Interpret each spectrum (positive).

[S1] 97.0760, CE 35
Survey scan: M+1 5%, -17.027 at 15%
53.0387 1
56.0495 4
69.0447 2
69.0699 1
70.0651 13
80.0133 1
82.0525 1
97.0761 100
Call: Composition C5H9N2+; not identified further. Observed at 5.0 min.
Assigned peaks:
53.0387 C4H5+ (loss of CH4N2)
56.0495 C3H6N+ (loss of C2H3N)
69.0447 C3H5N2+ (loss of C2H4)
70.0651 C4H8N+ (loss of HCN)
97.0761 C5H9N2+ precursor

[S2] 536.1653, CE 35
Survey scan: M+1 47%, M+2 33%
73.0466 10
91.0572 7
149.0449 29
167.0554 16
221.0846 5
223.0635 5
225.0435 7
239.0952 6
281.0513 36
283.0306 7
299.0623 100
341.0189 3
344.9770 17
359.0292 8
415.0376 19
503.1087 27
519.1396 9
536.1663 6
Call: Unassigned. Observed at 5.0 min.

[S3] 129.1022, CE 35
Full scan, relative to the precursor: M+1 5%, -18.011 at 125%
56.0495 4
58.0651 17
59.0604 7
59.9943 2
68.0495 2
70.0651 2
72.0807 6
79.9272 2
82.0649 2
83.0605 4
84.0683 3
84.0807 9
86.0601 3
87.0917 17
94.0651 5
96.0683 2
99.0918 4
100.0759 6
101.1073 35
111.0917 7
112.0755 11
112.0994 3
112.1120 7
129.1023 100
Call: Likely formula C6H12N2O ([M+H]+, ion C6H13N2O+). Observed at 5.0 min.
Structure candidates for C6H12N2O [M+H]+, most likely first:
4-methylpiperazine-1-carbaldehyde, CN1CCN(C=O)CC1: 35%
1-Acetylpiperazine, CC(=O)N1CCNCC1: 4%
none of these: 61%
Assigned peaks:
56.0495 C3H6N+ (loss of C3H7NO)
58.0651 C3H8N+ (loss of C3H5NO)
59.0604 C2H7N2+ (loss of C4H6O)
68.0495 C4H6N+ (loss of C2H7NO)
70.0651 C4H8N+ (loss of C2H5NO)
72.0807 C4H10N+ (loss of C2H3NO)
82.0649 C5H8N+ (loss of CH5NO)
83.0605 C4H7N2+ (loss of C2H6O)
84.0807 C5H10N+ (loss of CH3NO)
86.0601 C4H8NO+ (loss of C2H5N)
87.0917 C4H11N2+ (loss of C2H2O)
94.0651 C6H8N+ (loss of H2O + NH3)
99.0918 C5H11N2+ (loss of CH2O)
100.0759 C5H10NO+ (loss of CH3N)
101.1073 C5H13N2+ (loss of CO)
111.0917 C6H11N2+ (loss of H2O)
112.0755 C6H10NO+ (loss of NH3)
129.1023 C6H13N2O+ precursor

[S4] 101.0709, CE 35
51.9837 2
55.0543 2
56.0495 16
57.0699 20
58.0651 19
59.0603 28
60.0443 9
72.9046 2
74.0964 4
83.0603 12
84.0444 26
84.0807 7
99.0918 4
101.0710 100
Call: Composition C4H9N2O+; not identified further. Observed at 5.0 min.
Assigned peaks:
56.0495 C3H6N+ (loss of CH3NO)
58.0651 C3H8N+ (loss of HNCO)
59.0603 C2H7N2+ (loss of C2H2O)
60.0443 C2H6NO+ (loss of C2H3N)
83.0603 C4H7N2+ (loss of H2O)
84.0444 C4H6NO+ (loss of NH3)
101.0710 C4H9N2O+ precursor

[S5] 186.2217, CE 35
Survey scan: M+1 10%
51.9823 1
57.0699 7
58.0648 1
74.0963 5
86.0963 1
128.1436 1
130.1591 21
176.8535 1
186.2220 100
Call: Neutral formula C12H27N ([M+H]+); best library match Tributylamine, SMILES CCCCN(CCCC)CCCC. Observed at 5.0 min.
Assigned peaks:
57.0699 C4H9+ (*CCCC)
74.0963 C4H12N+ (loss of C8H16)
86.0963 C5H12N+ (loss of C7H16)
128.1436 C8H18N+ (*N(CCCC)CCCC)
130.1591 C8H20N+ (*N(CCCC)CCCC)
186.2220 C12H28N+ precursor

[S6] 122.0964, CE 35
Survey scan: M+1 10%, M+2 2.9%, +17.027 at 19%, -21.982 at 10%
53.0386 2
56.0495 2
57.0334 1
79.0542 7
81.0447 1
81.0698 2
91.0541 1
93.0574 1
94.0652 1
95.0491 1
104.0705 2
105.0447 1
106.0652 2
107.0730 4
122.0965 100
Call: Likely formula C8H11N ([M+H]+, ion C8H12N+). Likely class: Pyridines and derivatives. Observed at 5.0 min.
Structure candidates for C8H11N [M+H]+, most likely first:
2,4,6-Trimethylpyridine, Cc1cc(C)nc(C)c1: 32%
2,3,6-trimethylpyridine, Cc1ccc(C)c(C)n1: 6%
none of these: 62%
Assigned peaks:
53.0386 C4H5+ (loss of C4H7N)
56.0495 C3H6N+ (loss of C5H6)
79.0542 C6H7+ (loss of C2H5N)
81.0698 C6H9+ (loss of C2H3N)
91.0541 C7H7+ (loss of CH5N)
93.0574 C6H7N+•
94.0652 C6H8N+ (loss of C2H4)
106.0652 C7H8N+ (loss of CH4)
107.0730 C7H9N+•
122.0965 C8H12N+ precursor

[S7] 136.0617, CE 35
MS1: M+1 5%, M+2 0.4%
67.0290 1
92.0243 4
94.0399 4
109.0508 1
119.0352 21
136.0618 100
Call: Level 2: Adenine | C5H5N5 | [M+H]+ | Nc1ncnc2[nH]cnc12. (Imidazopyrimidines). Observed at 5.0 min.
Assigned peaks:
67.0290 C3H3N2+ (loss of C2H3N3)
92.0243 C4H2N3+ (loss of CH4N2)
94.0399 C4H4N3+ (loss of CH2N2)
109.0508 C4H5N4+ (loss of HCN)
119.0352 C5H3N4+ (loss of NH3)
136.0618 C5H6N5+ precursor

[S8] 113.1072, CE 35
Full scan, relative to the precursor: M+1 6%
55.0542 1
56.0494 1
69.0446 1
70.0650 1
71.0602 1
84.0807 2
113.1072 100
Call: Composition C6H13N2+; not identified further. Observed at 5.0 min.
Assigned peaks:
55.0542 C4H7+ (loss of C2H6N2)
56.0494 C3H6N+ (loss of C3H7N)
69.0446 C3H5N2+ (loss of C3H8)
70.0650 C4H8N+ (loss of C2H5N)
71.0602 C3H7N2+ (loss of C3H6)
84.0807 C5H10N+ (loss of CH3N)
113.1072 C6H13N2+ precursor

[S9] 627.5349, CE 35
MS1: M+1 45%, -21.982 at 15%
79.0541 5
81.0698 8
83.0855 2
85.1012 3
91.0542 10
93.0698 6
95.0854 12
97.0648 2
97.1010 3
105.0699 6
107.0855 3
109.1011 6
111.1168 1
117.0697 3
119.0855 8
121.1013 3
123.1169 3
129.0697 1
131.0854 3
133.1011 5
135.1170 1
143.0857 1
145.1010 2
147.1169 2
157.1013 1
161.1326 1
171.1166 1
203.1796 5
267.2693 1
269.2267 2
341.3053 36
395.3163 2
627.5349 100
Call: Composition C41H71O4+; not identified further. Likely class: Glycerolipids. Observed at 5.0 min.
Assigned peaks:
79.0541 C6H7+
81.0698 C6H9+
83.0855 C6H11+
85.1012 C6H13+
91.0542 C7H7+
93.0698 C7H9+
95.0854 C7H11+
97.0648 C6H9O+
97.1010 C7H13+
105.0699 C8H9+
107.0855 C8H11+
109.1011 C8H13+
117.0697 C9H9+
119.0855 C9H11+
121.1013 C9H13+
123.1169 C9H15+
131.0854 C10H11+
133.1011 C10H13+
145.1010 C11H13+
147.1169 C11H15+
203.1796 C15H23+
269.2267 C20H29+
341.3053 C21H41O3+
395.3163 C24H43O4+
627.5349 C41H71O4+ precursor

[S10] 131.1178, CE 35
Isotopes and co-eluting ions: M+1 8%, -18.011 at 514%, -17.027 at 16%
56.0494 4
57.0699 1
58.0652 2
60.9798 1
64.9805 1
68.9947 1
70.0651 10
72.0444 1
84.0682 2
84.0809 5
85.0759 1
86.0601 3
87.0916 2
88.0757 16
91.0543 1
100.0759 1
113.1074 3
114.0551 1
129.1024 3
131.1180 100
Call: C6H14N2O, [M+H]+: 1-Piperazineethanol or an isomer (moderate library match). OCCN1CCNCC1. Observed at 5.0 min.
Assigned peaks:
56.0494 C3H6N+ (loss of C3H9NO)
58.0652 C3H8N+ (loss of C3H7NO)
70.0651 C4H8N+ (loss of C2H7NO)
84.0809 C5H10N+ (loss of CH5NO)
88.0757 C4H10NO+ (loss of C2H5N)
113.1074 C6H13N2+ (loss of H2O)
131.1180 C6H15N2O+ precursor

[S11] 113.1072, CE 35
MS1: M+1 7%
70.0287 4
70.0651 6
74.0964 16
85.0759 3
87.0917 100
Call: Composition C6H13N2+; not identified further. Observed at 5.0 min.
Assigned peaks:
70.0651 C4H8N+ (loss of C2H5N)
74.0964 C4H12N+ (loss of C2HN)
87.0917 C4H11N2+ (loss of C2H2)

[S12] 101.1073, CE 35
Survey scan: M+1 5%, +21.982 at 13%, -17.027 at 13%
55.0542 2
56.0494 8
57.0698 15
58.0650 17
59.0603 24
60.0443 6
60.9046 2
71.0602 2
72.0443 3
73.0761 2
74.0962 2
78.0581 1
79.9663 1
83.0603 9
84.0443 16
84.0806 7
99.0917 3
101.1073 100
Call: Likely formula C5H12N2 ([M+H]+, ion C5H13N2+). Observed at 5.0 min.
Structure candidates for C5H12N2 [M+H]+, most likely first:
N-Methylpiperazine, CN1CCNCC1: 11%
1,4-Diazacycloheptane, C1CNCCNC1: 8%
2-methylpiperazine, CC1CNCCN1: 4%
none of these: 77%
Assigned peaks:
55.0542 C4H7+ (loss of CH6N2)
56.0494 C3H6N+ (loss of C2H7N)
57.0698 C4H9+ (loss of CH4N2)
58.0650 C3H8N+ (loss of C2H5N)
59.0603 C2H7N2+ (loss of C3H6)
71.0602 C3H7N2+ (loss of C2H6)
73.0761 C3H9N2+ (loss of C2H4)
74.0962 C4H12N+ (loss of HCN)
84.0806 C5H10N+ (loss of NH3)
101.1073 C5H13N2+ precursor

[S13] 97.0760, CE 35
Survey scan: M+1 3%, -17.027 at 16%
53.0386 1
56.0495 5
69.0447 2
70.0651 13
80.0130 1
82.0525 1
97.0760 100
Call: Composition C5H9N2+; not identified further. Observed at 5.1 min.
Assigned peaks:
53.0386 C4H5+ (loss of CH4N2)
56.0495 C3H6N+ (loss of C2H3N)
69.0447 C3H5N2+ (loss of C2H4)
70.0651 C4H8N+ (loss of HCN)
97.0760 C5H9N2+ precursor

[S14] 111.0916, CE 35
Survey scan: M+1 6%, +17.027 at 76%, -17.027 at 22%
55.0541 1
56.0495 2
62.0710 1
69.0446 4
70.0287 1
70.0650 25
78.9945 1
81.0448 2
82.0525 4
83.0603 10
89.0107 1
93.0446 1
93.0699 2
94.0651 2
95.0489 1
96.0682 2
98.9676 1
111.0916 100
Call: Composition C6H11N2+; not identified further. Observed at 5.1 min.
Assigned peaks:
55.0541 C4H7+ (loss of C2H4N2)
56.0495 C3H6N+ (loss of C3H5N)
69.0446 C3H5N2+ (loss of C3H6)
70.0650 C4H8N+ (loss of C2H3N)
81.0448 C4H5N2+ (loss of C2H6)
83.0603 C4H7N2+ (loss of C2H4)
94.0651 C6H8N+ (loss of NH3)
111.0916 C6H11N2+ precursor

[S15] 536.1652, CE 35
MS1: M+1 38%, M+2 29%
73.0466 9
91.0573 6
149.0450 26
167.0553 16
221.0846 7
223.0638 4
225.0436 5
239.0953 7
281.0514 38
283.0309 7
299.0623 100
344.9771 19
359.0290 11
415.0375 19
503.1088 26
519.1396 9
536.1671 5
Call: No confident match or formula. Observed at 5.1 min.

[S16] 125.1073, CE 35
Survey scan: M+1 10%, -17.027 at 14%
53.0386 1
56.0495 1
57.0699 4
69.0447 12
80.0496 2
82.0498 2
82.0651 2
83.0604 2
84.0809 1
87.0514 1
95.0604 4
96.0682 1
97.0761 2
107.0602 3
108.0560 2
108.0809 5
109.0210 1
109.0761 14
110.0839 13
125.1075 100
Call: Composition C7H13N2+; not identified further. Observed at 5.1 min.
Assigned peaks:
53.0386 C4H5+ (loss of C3H8N2)
56.0495 C3H6N+ (loss of C4H7N)
57.0699 C4H9+ (loss of C3H4N2)
69.0447 C3H5N2+ (loss of C4H8)
80.0496 C5H6N+ (loss of C2H7N)
82.0651 C5H8N+ (loss of C2H5N)
83.0604 C4H7N2+ (loss of C3H6)
84.0809 C5H10N+ (loss of C2H3N)
95.0604 C5H7N2+ (loss of C2H6)
97.0761 C5H9N2+ (loss of C2H4)
108.0809 C7H10N+ (loss of NH3)
109.0761 C6H9N2+ (loss of CH4)
125.1075 C7H13N2+ precursor

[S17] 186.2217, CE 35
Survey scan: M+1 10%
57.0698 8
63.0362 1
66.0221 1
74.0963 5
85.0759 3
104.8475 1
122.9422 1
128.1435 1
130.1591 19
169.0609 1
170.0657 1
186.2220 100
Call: Composition C12H28N+; not identified further. Likely class: Organonitrogen compounds. Observed at 5.1 min.
Assigned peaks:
57.0698 C4H9+ (loss of C8H19N)
74.0963 C4H12N+ (loss of C8H16)
128.1435 C8H18N+ (loss of C4H10)
130.1591 C8H20N+ (loss of C4H8)
186.2220 C12H28N+ precursor

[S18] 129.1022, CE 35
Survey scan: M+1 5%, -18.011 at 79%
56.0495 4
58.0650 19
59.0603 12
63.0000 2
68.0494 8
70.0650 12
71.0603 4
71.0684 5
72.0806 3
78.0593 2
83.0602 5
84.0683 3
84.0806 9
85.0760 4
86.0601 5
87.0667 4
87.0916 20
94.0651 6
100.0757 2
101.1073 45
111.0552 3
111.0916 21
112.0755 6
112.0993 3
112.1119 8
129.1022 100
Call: Likely formula C6H12N2O ([M+H]+, ion C6H13N2O+). Observed at 5.1 min.
Structure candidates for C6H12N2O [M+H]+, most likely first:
4-methylpiperazine-1-carbaldehyde, CN1CCN(C=O)CC1: 35%
1-Acetylpiperazine, CC(=O)N1CCNCC1: 4%
none of these: 61%
Assigned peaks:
56.0495 C3H6N+ (loss of C3H7NO)
58.0650 C3H8N+ (loss of C3H5NO)
59.0603 C2H7N2+ (loss of C4H6O)
68.0494 C4H6N+ (loss of C2H7NO)
70.0650 C4H8N+ (loss of C2H5NO)
71.0603 C3H7N2+ (loss of C3H6O)
72.0806 C4H10N+ (loss of C2H3NO)
83.0602 C4H7N2+ (loss of C2H6O)
84.0806 C5H10N+ (loss of CH3NO)
85.0760 C4H9N2+ (loss of C2H4O)
86.0601 C4H8NO+ (loss of C2H5N)
87.0916 C4H11N2+ (loss of C2H2O)
94.0651 C6H8N+ (loss of H2O + NH3)
100.0757 C5H10NO+ (loss of CH3N)
101.1073 C5H13N2+ (loss of CO)
111.0916 C6H11N2+ (loss of H2O)
112.0755 C6H10NO+ (loss of NH3)
129.1022 C6H13N2O+ precursor

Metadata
Source: Homo sapiens
Mass spectrometer: Thermo Orbitrap Fusion Lumos Tribrid
Run details: material: pre-infusion CD19 CAR-T cells; clinical group: leukemia; method: HILIC positive mode; sample source: CAR-T cells; outcome: Long term responders
Dataset: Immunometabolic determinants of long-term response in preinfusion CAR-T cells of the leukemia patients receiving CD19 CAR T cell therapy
